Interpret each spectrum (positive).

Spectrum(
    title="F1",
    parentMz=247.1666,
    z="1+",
    peak_list=[(80.948, 11), (124.087, 100, "C6H10N3+"), (125.094, 4), (148.080, 6), (184.966, 4), (186.187, 2), (189.113, 7, "C10H13N4+"), (199.981, 3), (247.168, 12, "C12H19N6+ precursor")]
)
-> Ion formula C12H19N6+; adduct and structure open. Observed at 435 s.

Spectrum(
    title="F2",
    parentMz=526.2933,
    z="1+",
    peak_list=[(108.091, 7), (173.022, 7), (385.275, 100, "C25H37O3+"), (386.277, 47), (481.234, 23, "C25H38O7P+"), (482.214, 8), (508.278, 22, "C27H43NO6P+"), (509.282, 16), (524.279, 7), (526.294, 42, "C27H45NO7P+ precursor")]
)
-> [M+H]+ of LPE 22:6, C27H44NO7P (rule-based lipid annotation). Observed at 252 s.

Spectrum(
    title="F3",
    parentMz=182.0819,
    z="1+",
    peak_list=[(119.047, 16, "C8H7O+"), (123.044, 20, "C7H7O2+"), (124.045, 9), (136.075, 99, "C8H10NO+"), (137.076, 5), (147.043, 9, "C9H7O2+"), (158.997, 6), (165.056, 100, "C9H9O3+"), (166.057, 11), (182.082, 67, "C9H12NO3+ precursor")]
)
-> Putatively Tyrosine (C9H11NO3, [M+H]+): NC(Cc1ccc(O)cc1)C(=O)O A positional isomer or stereoisomer could give the same spectrum. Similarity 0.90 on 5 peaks. Observed at 21 s.

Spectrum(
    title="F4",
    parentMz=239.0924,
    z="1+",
    peak_list=[(161.062, 3), (165.053, 4, "C9H9O3+"), (175.074, 4, "C11H11O2+"), (179.071, 63, "C10H11O3+"), (180.075, 11), (181.077, 3), (193.086, 89, "C11H13O3+"), (194.092, 6), (221.082, 25, "C12H13O4+"), (239.092, 100, "C12H15O5+ precursor")]
)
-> C12H15O5+; most likely C12H14O5 as [M+H]+. No structure assigned. Observed at 161 s.
Possible structures for C12H14O5 [M+H]+ (probability): 3-carboxy-4-methyl-5-propylene-2-furanpropanoic acid, CC=Cc1oc(CCC(=O)O)c(C(=O)O)c1C 0.35; 3,4-dimethyl-5-carboxyethyl-2-furanacrylic acid, Cc1c(C=CC(=O)O)oc(CCC(=O)O)c1C 0.14; CC1=CC(=O)C(CC(=O)O)(CC(=O)O)C(C)=C1 0.04; CC1=CC=C(C)C(CC(=O)O)(CC(=O)O)C1=O 0.03; something else 0.44

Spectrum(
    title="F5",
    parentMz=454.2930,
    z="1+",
    peak_list=[(107.971, 10), (198.058, 10), (237.227, 9), (239.244, 10), (313.274, 100, "C19H37O3+"), (314.272, 24), (328.936, 9), (352.083, 10), (393.243, 27, "C19H38O6P+"), (436.286, 24, "C21H43NO6P+")]
)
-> [M+H]+ of LPE 16:0, C21H44NO7P (rule-based lipid annotation). Observed at 261 s.

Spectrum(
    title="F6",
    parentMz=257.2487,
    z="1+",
    peak_list=[(83.084, 9, "C6H11+"), (85.097, 11), (89.059, 15), (95.086, 12, "C7H11+"), (101.061, 6, "C5H9O2+"), (103.077, 16, "C5H11O2+"), (109.100, 9, "C8H13+"), (121.103, 5, "C9H13+"), (173.153, 5, "C10H21O2+"), (257.249, 100, "C16H33O2+ precursor")]
)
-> Ion formula C16H33O2+; adduct and structure open. Observed at 327 s.
Possible structures for C16H32O2 [M+H]+ (probability): Methyl pentadecanoate, CCCCCCCCCCCCCCC(=O)OC 0.11; something else 0.89

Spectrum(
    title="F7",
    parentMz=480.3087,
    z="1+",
    peak_list=[(165.163, 4, "C12H21+"), (198.053, 8), (308.293, 25, "C20H38NO+"), (309.298, 5), (339.290, 100, "C21H39O3+"), (340.296, 17), (419.249, 7), (458.661, 4), (462.301, 34, "C23H45NO6P+"), (480.310, 42, "C23H47NO7P+ precursor")]
)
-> LPE 18:1, C23H46NO7P, [M+H]+; lysophosphatidylethanolamine by its class-specific fragments. Observed at 265 s.

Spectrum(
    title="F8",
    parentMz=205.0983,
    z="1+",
    peak_list=[(118.063, 7), (132.081, 3, "C9H10N+"), (144.082, 5, "C10H10N+"), (146.059, 14, "C9H8NO+"), (147.065, 2), (159.090, 3), (165.874, 2), (188.072, 100, "C11H10NO2+"), (189.076, 8), (205.100, 12)]
)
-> Neutral formula C11H12N2O2 ([M+H]+); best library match Tryptophan, SMILES NC(Cc1c[nH]c2ccccc12)C(=O)O. The spectrum does not separate it from O=C(O)CNCc1c[nH]c2ccccc12. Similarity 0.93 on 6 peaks. Observed at 76 s.

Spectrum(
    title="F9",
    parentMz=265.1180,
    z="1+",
    peak_list=[(84.043, 12, "C4H6NO+"), (125.147, 7), (129.063, 10), (130.050, 100, "C5H8NO3+"), (131.054, 7), (136.075, 14, "C8H10NO+"), (147.077, 18, "C5H11N2O3+"), (247.110, 10, "C13H15N2O3+"), (248.121, 8), (265.117, 19, "C13H17N2O4+ precursor")]
)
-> Neutral formula C13H16N2O4 ([M+H]+); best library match Phenylacetylglutamine, SMILES NC(=O)CCC(NC(=O)Cc1ccccc1)C(=O)O. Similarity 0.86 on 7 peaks. Observed at 132 s.

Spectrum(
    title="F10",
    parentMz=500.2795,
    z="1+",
    peak_list=[(80.950, 14), (131.085, 17, "C10H11+"), (145.105, 41), (159.113, 12), (304.076, 12), (328.264, 18, "C22H34NO+"), (359.263, 100), (360.270, 41), (455.707, 11), (500.283, 42, "C25H43NO7P+ precursor")]
)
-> Lipid: LPE 20:5 (C25H42NO7P, [M+H]+). The chain is known only by its carbons and double bonds. Observed at 243 s.

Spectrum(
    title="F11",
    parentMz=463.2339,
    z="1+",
    peak_list=[(141.019, 19, "C6H5O4+"), (159.030, 17, "C6H7O5+"), (191.107, 40, "C12H15O2+"), (205.123, 33, "C13H17O2+"), (206.130, 12), (217.123, 21, "C14H17O2+"), (287.202, 100, "C19H27O2+"), (288.207, 19), (367.142, 9, "C18H23O8+"), (463.229, 33, "C25H35O8+ precursor")]
)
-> Ion formula C25H35O8+; adduct and structure open. Observed at 228 s.

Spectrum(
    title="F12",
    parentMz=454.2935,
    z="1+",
    peak_list=[(216.064, 6), (282.279, 10, "C18H36NO+"), (308.025, 5), (313.274, 100, "C19H37O3+"), (314.277, 15), (324.910, 4), (394.240, 4, "C18H37NO6P+"), (436.281, 23, "C21H43NO6P+"), (437.292, 4), (454.290, 23, "C21H45NO7P+ precursor")]
)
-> LPE 16:0, C21H44NO7P, [M+H]+; lysophosphatidylethanolamine by its class-specific fragments. The spectrum gives chain length, not branching or attachment site. Observed at 259 s.

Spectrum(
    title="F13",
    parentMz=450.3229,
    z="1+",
    peak_list=[(76.037, 6, "C2H6NO2+"), (158.082, 5, "C7H12NO3+"), (201.165, 6, "C15H21+"), (321.260, 7), (339.271, 13, "C24H35O+"), (340.272, 7), (414.300, 100, "C26H40NO3+"), (415.306, 27), (416.307, 6), (432.312, 19, "C26H42NO4+")]
)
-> C26H43NO5, [M+H]+: Glycoursodeoxycholic acid or an isomer (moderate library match). CC(CCC(=O)NCC(=O)O)C1CCC2C3C(O)CC4CC(O)CCC4(C)C3CCC12C The isomer Glycohyodeoxycholic acid (CC(CCC(=O)NCC(=O)O)C1CCC2C3CC(O)C4CC(O)CCC4(C)C3CCC12C) fits about as well. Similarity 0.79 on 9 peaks. Observed at 223 s.

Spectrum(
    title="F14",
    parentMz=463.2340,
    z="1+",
    peak_list=[(131.033, 8, "C5H7O4+"), (141.018, 22, "C6H5O4+"), (159.031, 9), (165.093, 7, "C10H13O2+"), (191.108, 44, "C12H15O2+"), (205.123, 38, "C13H17O2+"), (287.203, 100, "C19H27O2+"), (288.207, 19), (367.141, 7, "C18H23O8+"), (463.232, 31, "C25H35O8+ precursor")]
)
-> Ion formula C25H35O8+; adduct and structure open. Observed at 227 s.

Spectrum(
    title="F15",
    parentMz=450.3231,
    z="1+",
    peak_list=[(76.038, 9, "C2H6NO2+"), (149.135, 7), (158.082, 10, "C7H12NO3+"), (175.150, 7), (321.261, 9), (339.268, 24, "C24H35O+"), (414.301, 100, "C26H40NO3+"), (415.308, 27), (416.304, 9), (432.307, 6, "C26H42NO4+")]
)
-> Tentative: Glycoursodeoxycholic acid (C26H43NO5, [M+H]+), CC(CCC(=O)NCC(=O)O)C1CCC2C3C(O)CC4CC(O)CCC4(C)C3CCC12C, or a close isomer. The spectrum does not separate it from glycodeoxycholic acid (CC(CCC(=O)NCC(=O)O)C1CCC2C3CCC4CC(O)CCC4(C)C3CC(O)C12C). Observed at 207 s.

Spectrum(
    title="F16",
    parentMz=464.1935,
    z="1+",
    peak_list=[(134.101, 6), (160.050, 4), (203.072, 39, "C12H11O3+"), (204.071, 8), (205.075, 8), (288.127, 5, "C9H22NO9+"), (288.160, 100, "C17H22NO3+"), (289.166, 22), (430.041, 4), (464.194, 63, "C23H30NO9+ precursor")]
)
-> C23H30NO9+; most likely C23H29NO9 as [M+H]+. No structure assigned. Observed at 181 s.
Possible structures for C23H29NO9 [M+H]+ (probability): COc1cc(C=CC=CC(=O)N2CCCCC2)ccc1OC1OC(C(=O)O)C(O)C(O)C1O (in silico) 0.20; something else 0.80

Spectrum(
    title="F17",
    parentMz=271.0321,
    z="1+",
    peak_list=[(92.049, 6, "C6H6N+"), (94.063, 1), (108.044, 10, "C6H6NO+"), (109.028, 1), (116.027, 4, "C3H6N3S+"), (156.012, 100, "C6H6NO2S+"), (157.015, 5), (158.010, 3, "C6H8NS2+"), (211.136, 2), (271.034, 55, "C9H11N4O2S2+ precursor")]
)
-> [M+H]+, C9H10N4O2S2, Cc1nnc(NS(=O)(=O)c2ccc(N)cc2)s1, sulfamethizole [level 2] Stereochemistry is not determined. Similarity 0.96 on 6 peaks. Observed at 149 s.

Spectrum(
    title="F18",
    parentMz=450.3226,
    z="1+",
    peak_list=[(175.149, 6, "C13H19+"), (186.137, 4), (201.166, 7, "C15H21+"), (321.256, 9, "C24H33+"), (322.248, 4), (339.266, 6, "C24H35O+"), (414.303, 100, "C26H40NO3+"), (415.307, 26), (416.305, 6), (432.315, 13, "C26H42NO4+")]
)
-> Formula C26H43NO5, ion [M+H]+. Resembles Glycoursodeoxycholic acid (CC(CCC(=O)NCC(=O)O)C1CCC2C3C(O)CC4CC(O)CCC4(C)C3CCC12C) but not peak for peak; possibly an isomer. Alternative with the same formula: glycodeoxycholic acid (CC(CCC(=O)NCC(=O)O)C1CCC2C3CCC4CC(O)CCC4(C)C3CC(O)C12C). Observed at 224 s.

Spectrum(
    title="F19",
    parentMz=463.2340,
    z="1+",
    peak_list=[(141.021, 42), (159.031, 18), (191.107, 41, "C12H15O2+"), (205.123, 64, "C13H17O2+"), (217.122, 23, "C14H17O2+"), (245.157, 17), (287.201, 100, "C19H27O2+"), (288.206, 42), (367.143, 15, "C18H23O8+"), (463.231, 43, "C25H35O8+ precursor")]
)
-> Ion formula C25H35O8+; adduct and structure open. Observed at 227 s.

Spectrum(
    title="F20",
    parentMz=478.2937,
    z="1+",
    peak_list=[(149.133, 4), (216.055, 4), (263.240, 8, "C18H31O+"), (306.277, 4), (337.274, 100, "C21H37O3+"), (338.277, 26), (417.238, 7, "C21H38O6P+"), (460.282, 12, "C23H43NO6P+"), (461.294, 4), (478.299, 39)]
)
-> [M+H]+ of LPE 18:2, C23H44NO7P (rule-based lipid annotation). The chain is known only by its carbons and double bonds. Observed at 254 s.

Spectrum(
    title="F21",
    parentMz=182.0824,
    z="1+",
    peak_list=[(119.047, 10), (123.044, 24, "C7H7O2+"), (136.076, 100, "C8H10NO+"), (141.962, 3), (147.046, 12), (159.971, 3), (165.016, 5), (165.055, 94, "C9H9O3+"), (166.055, 6), (182.082, 48, "C9H12NO3+ precursor")]
)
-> Putatively Tyrosine (C9H11NO3, [M+H]+): NC(Cc1ccc(O)cc1)C(=O)O Regioisomers cannot be ruled out by MS2. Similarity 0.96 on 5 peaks. Observed at 21 s.

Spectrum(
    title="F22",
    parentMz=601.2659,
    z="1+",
    peak_list=[(243.111, 2), (255.122, 2), (285.124, 10, "C16H17N2O3+"), (299.140, 100), (300.143, 22), (301.117, 2), (301.156, 5), (303.136, 28), (304.142, 7), (601.271, 5, "C33H37N4O7+ precursor")]
)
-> Ion formula C33H37N4O7+; adduct and structure open. Class: Tetrapyrroles and derivatives. Observed at 217 s.

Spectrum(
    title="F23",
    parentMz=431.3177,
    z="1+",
    peak_list=[(81.071, 7, "C6H9+"), (177.129, 9, "C12H17O+"), (269.196, 6), (367.303, 14, "C26H39O+"), (368.303, 6), (377.300, 12), (395.294, 34, "C27H39O2+"), (396.302, 6), (413.304, 19, "C27H41O3+"), (431.317, 100, "C27H43O4+ precursor")]
)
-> Ion formula C27H43O4+; adduct and structure open. Observed at 263 s.

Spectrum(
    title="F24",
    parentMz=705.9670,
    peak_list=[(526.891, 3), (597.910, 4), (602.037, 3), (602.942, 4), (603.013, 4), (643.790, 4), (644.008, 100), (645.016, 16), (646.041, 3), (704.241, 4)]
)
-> Unknown. Observed at 59 s.

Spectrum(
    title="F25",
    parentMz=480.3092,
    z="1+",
    peak_list=[(165.922, 7), (198.055, 6), (243.137, 7), (308.317, 8), (339.291, 100, "C21H39O3+"), (340.289, 25), (341.306, 9, "C21H41O3+"), (462.298, 48, "C23H45NO6P+"), (477.315, 16), (480.315, 57)]
)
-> Fragments are those of a lysophosphatidylethanolamine. Mass fits LPE 18:1, C23H46NO7P, as [M+H]+. Observed at 266 s.

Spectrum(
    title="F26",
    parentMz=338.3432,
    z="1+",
    peak_list=[(83.084, 5, "C6H11+"), (95.084, 4, "C7H11+"), (97.100, 5, "C7H13+"), (111.116, 4, "C8H15+"), (128.106, 4, "C7H14NO+"), (135.117, 4, "C10H15+"), (303.306, 11, "C22H39+"), (321.317, 22, "C22H41O+"), (322.321, 5), (338.343, 100, "C22H44NO+ precursor")]
)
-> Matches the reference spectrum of FA 22:1 amide: C22H43NO, ion [M+H]+. Observed at 356 s.

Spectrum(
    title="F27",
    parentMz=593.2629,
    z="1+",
    peak_list=[(196.932, 5), (206.098, 4, "C15H12N+"), (210.126, 5), (308.129, 100), (309.131, 34), (322.107, 5), (326.136, 16), (327.144, 10), (508.220, 5), (591.193, 5)]
)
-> Ion formula C34H38N2NaO6+; adduct and structure open. Observed at 235 s.

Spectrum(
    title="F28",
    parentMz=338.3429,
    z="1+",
    peak_list=[(83.084, 5, "C6H11+"), (97.100, 5, "C7H13+"), (111.116, 3, "C8H15+"), (123.117, 4, "C9H15+"), (135.117, 4, "C10H15+"), (149.132, 4, "C11H17+"), (303.306, 10, "C22H39+"), (321.317, 20, "C22H41O+"), (322.322, 5), (338.343, 100, "C22H44NO+ precursor")]
)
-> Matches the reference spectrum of FA 22:1 amide: C22H43NO, ion [M+H]+. Observed at 355 s.

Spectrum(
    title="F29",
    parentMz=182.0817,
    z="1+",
    peak_list=[(100.938, 2), (119.050, 4, "C8H7O+"), (123.043, 23, "C7H7O2+"), (136.076, 100, "C8H10NO+"), (137.080, 3), (147.044, 9, "C9H7O2+"), (164.072, 4), (165.055, 80, "C9H9O3+"), (166.060, 10), (182.082, 43, "C9H12NO3+ precursor")]
)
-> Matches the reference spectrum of Tyrosine. Formula C9H11NO3, ion [M+H]+, structure NC(Cc1ccc(O)cc1)C(=O)O. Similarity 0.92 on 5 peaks. Observed at 23 s.

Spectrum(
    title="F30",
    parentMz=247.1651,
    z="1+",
    peak_list=[(106.089, 8), (107.967, 5), (120.002, 6), (124.088, 100, "C6H10N3+"), (125.091, 12), (148.086, 11, "C8H10N3+"), (158.990, 6), (165.119, 5), (206.137, 5), (247.167, 25, "C12H19N6+ precursor")]
)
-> Ion formula C12H19N6+; adduct and structure open. Observed at 411 s.

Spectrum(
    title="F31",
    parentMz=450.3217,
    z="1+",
    peak_list=[(158.083, 9, "C7H12NO3+"), (201.163, 10, "C15H21+"), (212.126, 7, "C11H18NO3+"), (229.162, 6), (321.255, 7, "C24H33+"), (339.268, 22, "C24H35O+"), (340.277, 9), (414.303, 100, "C26H40NO3+"), (415.302, 28), (432.311, 7, "C26H42NO4+")]
)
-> [M+H]+ of C26H43NO5. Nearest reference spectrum Glycoursodeoxycholic acid, CC(CCC(=O)NCC(=O)O)C1CCC2C3C(O)CC4CC(O)CCC4(C)C3CCC12C; the fit is partial, so an isomer is as likely. Ambiguous: Glycohyodeoxycholic acid (CC(CCC(=O)NCC(=O)O)C1CCC2C3CC(O)C4CC(O)CCC4(C)C3CCC12C) fits too. Observed at 207 s.

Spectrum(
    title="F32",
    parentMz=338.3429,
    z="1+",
    peak_list=[(83.084, 7, "C6H11+"), (97.100, 6, "C7H13+"), (111.117, 5, "C8H15+"), (135.117, 4, "C10H15+"), (149.133, 4, "C11H17+"), (170.154, 4, "C10H20NO+"), (303.306, 11, "C22H39+"), (321.319, 21, "C22H41O+"), (322.318, 5), (338.344, 100, "C22H44NO+ precursor")]
)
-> FA 22:1 amide, C22H43NO, [M+H]+ (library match). The chain is known only by its carbons and double bonds. Observed at 357 s.

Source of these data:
Organism or sample type: Homo sapiens
MS platform: maXis
Preparation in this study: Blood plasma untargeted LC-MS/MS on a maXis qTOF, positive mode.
Run details: time: 030 min after dosing; clinical group: after antibiotics; treatment: probe drugs (omeprazole, dextromethorphan, caffeine, midazolam); method: LC-MS/MS positive mode maXis; material: blood plasma
Data set: INN - Drug Metabolism Blood
